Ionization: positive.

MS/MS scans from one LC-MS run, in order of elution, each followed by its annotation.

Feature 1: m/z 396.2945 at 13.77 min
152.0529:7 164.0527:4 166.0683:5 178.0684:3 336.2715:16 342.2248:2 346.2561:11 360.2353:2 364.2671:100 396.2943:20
Likely formula C23H41NO2S ([M+H]+, ion C23H42NO2S+). Estimated probability 0.96.
Annotated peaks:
396.2943: C23H42NO2S+ (precursor)
364.2671: C22H38NOS+ (CH4O lost)
346.2561: C22H36NS+ (CH6O2 lost)
336.2715: C21H38NS+ (C2H4O2 lost)
166.0683: C9H12NS+
152.0529: C8H10NS+

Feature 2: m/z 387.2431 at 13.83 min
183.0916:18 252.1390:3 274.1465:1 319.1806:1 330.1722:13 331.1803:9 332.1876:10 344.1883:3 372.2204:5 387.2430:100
The ion is C26H31N2O+. Estimated probability 0.97.
Annotated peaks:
387.2430: C26H31N2O+ (precursor)
372.2204: C25H28N2O+•
344.1883: C23H24N2O+•
332.1876: C22H24N2O+•
331.1803: C22H23N2O+ (C4H8 lost)
330.1722: C22H22N2O+•
319.1806: C21H23N2O+ (C5H8 lost)
252.1390: C17H18NO+
183.0916: C12H11N2+
Ranked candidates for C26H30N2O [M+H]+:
CC(C)(C)C1=CC(=Nc2ccc(Nc3ccccc3)cc2)C=C(C(C)(C)C)C1=O 0.18
none of these 0.82

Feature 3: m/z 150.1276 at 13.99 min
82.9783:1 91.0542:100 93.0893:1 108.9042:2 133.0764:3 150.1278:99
The ion is C10H16N+. Estimated probability 1.00.
Annotated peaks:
150.1278: C10H16N+ (precursor)
91.0542: C7H7+ (C3H9N lost)

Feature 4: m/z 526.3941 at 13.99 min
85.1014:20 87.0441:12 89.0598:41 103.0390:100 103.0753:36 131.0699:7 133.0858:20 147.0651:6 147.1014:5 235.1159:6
Likely formula C26H52O9 ([M+NH4]+, ion C26H56NO9+). Class: Carboxylic acids and derivatives. Estimated probability 0.99.
Annotated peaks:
147.1014: C7H15O3+
147.0651: C6H11O4+
133.0858: C6H13O3+
131.0699: C6H11O3+
103.0753: C5H11O2+
103.0390: C4H7O3+
89.0598: C4H9O2+
87.0441: C4H7O2+
85.1014: C6H13+
Ranked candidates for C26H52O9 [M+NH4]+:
CCCCCCCCCCCCOCCOCCOCCOCCOCCOCCOCC(=O)O 0.24
none of these 0.76

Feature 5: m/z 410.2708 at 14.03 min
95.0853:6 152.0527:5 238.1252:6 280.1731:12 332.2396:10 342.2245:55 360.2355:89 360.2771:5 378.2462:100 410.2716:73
Likely formula C23H39NO3S ([M+H]+, ion C23H40NO3S+). Estimated probability 0.92.
Annotated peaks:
410.2716: C23H40NO3S+ (precursor)
378.2462: C22H36NO2S+ (CH4O lost)
360.2355: C22H34NOS+ (CH6O2 lost)
342.2245: C22H32NS+ (CH8O3 lost)
332.2396: C21H34NS+ (C2H6O3 lost)
280.1731: C16H26NOS+
238.1252: C13H20NOS+
152.0527: C8H10NS+
95.0853: C7H11+
